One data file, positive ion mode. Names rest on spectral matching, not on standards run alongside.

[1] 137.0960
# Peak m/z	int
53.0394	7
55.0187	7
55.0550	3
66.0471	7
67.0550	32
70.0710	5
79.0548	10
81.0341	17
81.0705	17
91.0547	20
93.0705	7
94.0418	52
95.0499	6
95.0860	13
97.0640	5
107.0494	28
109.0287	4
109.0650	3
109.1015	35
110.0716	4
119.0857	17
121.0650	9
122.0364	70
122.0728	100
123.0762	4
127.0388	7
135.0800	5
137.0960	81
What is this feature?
C9H13O+; most likely C9H12O as [M+H]+. No structure assigned. Energy setting: 27.5.
Candidates for C9H12O [M+H]+, with the chance of each: Mesitol, Cc1cc(C)c(O)c(C)c1: 40%; 2,4,4-trimethylcyclohexa-2,5-dien-1-one, CC1=CC(C)(C)C=CC1=O: 20%; 2,3,6-Trimethylphenol, Cc1ccc(C)c(O)c1C: 6%; 3,4,5-trimethylphenol, Cc1cc(O)cc(C)c1C: 5%; 2,3,5-trimethylphenol, Cc1cc(C)c(C)c(O)c1: 4%; none of these: 25%
Peak formulas, by exact mass: 53.0394: C4H5+ (loss of C5H8O); 55.0187: C3H3O+ (loss of C6H10); 67.0550: C5H7+ (loss of C4H6O); 79.0548: C6H7+ (loss of C3H6O); 81.0341: C5H5O+ (loss of C4H8); 81.0705: C6H9+ (loss of C3H4O); 91.0547: C7H7+ (loss of C2H6O); 93.0705: C7H9+ (loss of C2H4O); 94.0418: C6H6O+•; 95.0499: C6H7O+ (loss of C3H6); 95.0860: C7H11+ (loss of C2H2O); 97.0640: C6H9O+ (loss of C3H4); 107.0494: C7H7O+ (loss of C2H6); 109.1015: C8H13+ (loss of CO); 119.0857: C9H11+ (loss of H2O); 121.0650: C8H9O+ (loss of CH4); 122.0728: C8H10O+•; 137.0960: C9H13O+ (precursor)

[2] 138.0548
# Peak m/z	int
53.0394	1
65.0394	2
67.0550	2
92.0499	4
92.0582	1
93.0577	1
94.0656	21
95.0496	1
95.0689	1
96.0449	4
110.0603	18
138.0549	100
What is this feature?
Composition C7H8NO2+; not identified further. Energy setting: 27.5.
Peak formulas, by exact mass: 53.0394: C4H5+ (loss of C3H3NO2); 65.0394: C5H5+ (loss of C2H3NO2); 67.0550: C5H7+ (loss of C2HNO2); 92.0499: C6H6N+ (loss of CH2O2); 94.0656: C6H8N+ (loss of CO2); 96.0449: C5H6NO+ (loss of C2H2O); 110.0603: C6H8NO+ (loss of CO); 138.0549: C7H8NO2+ (precursor)

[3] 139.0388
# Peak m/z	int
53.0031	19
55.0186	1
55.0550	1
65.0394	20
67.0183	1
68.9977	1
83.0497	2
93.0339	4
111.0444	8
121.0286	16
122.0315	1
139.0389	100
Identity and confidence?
C7H7O3+; most likely C7H6O3 as [M+H]+. No structure assigned. Energy setting: 27.5.
Candidates for C7H6O3 [M+H]+, with the chance of each: O=c1ccc(O)ccc1O (in silico): 11%; 2,4-Dihydroxybenzaldehyde, O=Cc1ccc(O)cc1O: 7%; 3,6-dihydroxycyclohepta-2,4,6-trien-1-one, O=c1cc(O)ccc(O)c1: 6%; 4,6-dihydrofuro[3,2-c]pyran-2-one, O=C1C=C2COCC=C2O1: 6%; none of these: 70%
Peak formulas, by exact mass: 53.0031: C3HO+ (loss of C4H6O2); 55.0186: C3H3O+ (loss of C4H4O2); 65.0394: C5H5+ (loss of C2H2O3); 68.9977: C3HO2+ (loss of C4H6O); 83.0497: C5H7O+ (loss of C2O2); 93.0339: C6H5O+ (loss of CH2O2); 111.0444: C6H7O2+ (loss of CO); 121.0286: C7H5O2+ (loss of H2O); 139.0389: C7H7O3+ (precursor)

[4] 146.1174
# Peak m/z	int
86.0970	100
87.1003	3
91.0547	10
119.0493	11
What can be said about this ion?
Composition C7H16NO2+; not identified further. Likely class: Carboxylic acids and derivatives. Energy setting: 27.5.
Peak formulas, by exact mass: 86.0970: C5H12N+ (loss of C2H4O2)

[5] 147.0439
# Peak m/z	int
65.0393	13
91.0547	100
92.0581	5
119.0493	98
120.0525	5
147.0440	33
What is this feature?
Composition C9H7O2+; not identified further. Energy setting: 27.5.
Peak formulas, by exact mass: 65.0393: C5H5+ (loss of C4H2O2); 91.0547: C7H7+ (loss of C2O2); 119.0493: C8H7O+ (loss of CO); 147.0440: C9H7O2+ (precursor)

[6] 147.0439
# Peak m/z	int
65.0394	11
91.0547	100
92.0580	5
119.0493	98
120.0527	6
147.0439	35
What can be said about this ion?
Composition C9H7O2+; not identified further. Energy setting: 27.5.
Peak formulas, by exact mass: 65.0394: C5H5+ (loss of C4H2O2); 91.0547: C7H7+ (loss of C2O2); 119.0493: C8H7O+ (loss of CO); 147.0439: C9H7O2+ (precursor)

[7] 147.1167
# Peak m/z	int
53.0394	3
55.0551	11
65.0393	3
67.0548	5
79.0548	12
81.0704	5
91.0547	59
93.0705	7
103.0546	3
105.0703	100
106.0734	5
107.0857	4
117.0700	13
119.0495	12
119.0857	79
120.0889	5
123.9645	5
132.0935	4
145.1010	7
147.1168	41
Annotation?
Composition C11H15+; not identified further. Energy setting: 27.5.
Peak formulas, by exact mass: 55.0551: C4H7+ (loss of C7H8); 67.0548: C5H7+ (loss of C6H8); 79.0548: C6H7+ (loss of C5H8); 81.0704: C6H9+ (loss of C5H6); 91.0547: C7H7+ (loss of C4H8); 93.0705: C7H9+ (loss of C4H6); 105.0703: C8H9+ (loss of C3H6); 107.0857: C8H11+ (loss of C3H4); 117.0700: C9H9+ (loss of C2H6); 119.0857: C9H11+ (loss of C2H4); 147.1168: C11H15+ (precursor)

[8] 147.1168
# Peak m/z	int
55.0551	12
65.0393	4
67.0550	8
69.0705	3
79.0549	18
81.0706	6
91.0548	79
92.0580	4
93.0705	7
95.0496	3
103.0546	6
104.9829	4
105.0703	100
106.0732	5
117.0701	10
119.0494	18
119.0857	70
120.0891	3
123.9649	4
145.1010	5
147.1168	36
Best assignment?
Composition C11H15+; not identified further. Energy setting: 27.5.
Peak formulas, by exact mass: 55.0551: C4H7+ (loss of C7H8); 65.0393: C5H5+ (loss of C6H10); 67.0550: C5H7+ (loss of C6H8); 79.0549: C6H7+ (loss of C5H8); 81.0706: C6H9+ (loss of C5H6); 91.0548: C7H7+ (loss of C4H8); 93.0705: C7H9+ (loss of C4H6); 103.0546: C8H7+ (loss of C3H8); 105.0703: C8H9+ (loss of C3H6); 117.0701: C9H9+ (loss of C2H6); 119.0857: C9H11+ (loss of C2H4); 147.1168: C11H15+ (precursor)

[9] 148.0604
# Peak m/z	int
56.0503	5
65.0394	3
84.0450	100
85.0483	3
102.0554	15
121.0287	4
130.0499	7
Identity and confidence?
[M+H]+ of glutamic acid (C5H9NO4); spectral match. NC(CCC(=O)O)C(=O)O. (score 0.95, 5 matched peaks). Energy setting: 27.5.
Peak formulas, by exact mass: 56.0503: C3H6N+ (loss of C2H4O4); 84.0450: C4H6NO+ (loss of CH2O2 + H2O); 102.0554: C4H8NO2+ (loss of CH2O2); 130.0499: C5H8NO3+ (loss of H2O)

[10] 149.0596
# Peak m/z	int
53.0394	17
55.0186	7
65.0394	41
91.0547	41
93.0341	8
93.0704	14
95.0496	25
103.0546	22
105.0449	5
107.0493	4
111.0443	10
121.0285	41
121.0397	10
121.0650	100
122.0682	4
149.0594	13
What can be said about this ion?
Composition C9H9O2+; not identified further. Energy setting: 27.5.
Peak formulas, by exact mass: 53.0394: C4H5+ (loss of C5H4O2); 55.0186: C3H3O+ (loss of C6H6O); 65.0394: C5H5+ (loss of C4H4O2); 91.0547: C7H7+ (loss of C2H2O2); 93.0341: C6H5O+ (loss of C3H4O); 93.0704: C7H9+ (loss of C2O2); 95.0496: C6H7O+ (loss of C3H2O); 103.0546: C8H7+ (loss of CH2O2); 111.0443: C6H7O2+ (loss of C3H2); 121.0285: C7H5O2+ (loss of C2H4); 121.0650: C8H9O+ (loss of CO); 149.0594: C9H9O2+ (precursor)

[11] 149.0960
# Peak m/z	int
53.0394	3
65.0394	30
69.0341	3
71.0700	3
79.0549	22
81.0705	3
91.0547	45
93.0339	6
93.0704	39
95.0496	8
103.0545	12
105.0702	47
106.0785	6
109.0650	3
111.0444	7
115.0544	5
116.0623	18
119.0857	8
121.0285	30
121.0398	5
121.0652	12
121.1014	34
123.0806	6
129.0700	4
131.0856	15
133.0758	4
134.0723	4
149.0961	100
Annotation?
Composition C10H13O+; not identified further. Energy setting: 27.5.
Peak formulas, by exact mass: 53.0394: C4H5+ (loss of C6H8O); 65.0394: C5H5+ (loss of C5H8O); 69.0341: C4H5O+ (loss of C6H8); 79.0549: C6H7+ (loss of C4H6O); 81.0705: C6H9+ (loss of C4H4O); 91.0547: C7H7+ (loss of C3H6O); 93.0339: C6H5O+ (loss of C4H8); 93.0704: C7H9+ (loss of C3H4O); 95.0496: C6H7O+ (loss of C4H6); 103.0545: C8H7+ (loss of C2H6O); 105.0702: C8H9+ (loss of C2H4O); 106.0785: C8H10+•; 109.0650: C7H9O+ (loss of C3H4); 115.0544: C9H7+ (loss of CH6O); 116.0623: C9H8+•; 119.0857: C9H11+ (loss of CH2O); 121.0652: C8H9O+ (loss of C2H4); 121.1014: C9H13+ (loss of CO); 123.0806: C8H11O+ (loss of C2H2); 131.0856: C10H11+ (loss of H2O); 149.0961: C10H13O+ (precursor)

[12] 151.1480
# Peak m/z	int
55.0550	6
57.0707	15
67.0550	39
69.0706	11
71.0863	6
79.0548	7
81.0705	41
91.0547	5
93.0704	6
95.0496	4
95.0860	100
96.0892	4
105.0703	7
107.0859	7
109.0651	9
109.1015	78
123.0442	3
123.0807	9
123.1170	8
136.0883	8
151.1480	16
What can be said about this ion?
Composition C11H19+; not identified further. Energy setting: 27.5.
Peak formulas, by exact mass: 55.0550: C4H7+ (loss of C7H12); 57.0707: C4H9+ (loss of C7H10); 67.0550: C5H7+ (loss of C6H12); 69.0706: C5H9+ (loss of C6H10); 71.0863: C5H11+ (loss of C6H8); 79.0548: C6H7+ (loss of C5H12); 81.0705: C6H9+ (loss of C5H10); 93.0704: C7H9+ (loss of C4H10); 95.0860: C7H11+ (loss of C4H8); 107.0859: C8H11+ (loss of C3H8); 109.1015: C8H13+ (loss of C3H6); 123.1170: C9H15+ (loss of C2H4); 151.1480: C11H19+ (precursor)

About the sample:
Study organism: Morella rubra
Acquired on: Q Exactive
Title: Reference metabolome of Morella rubra, several tissues, redundant spectra removed
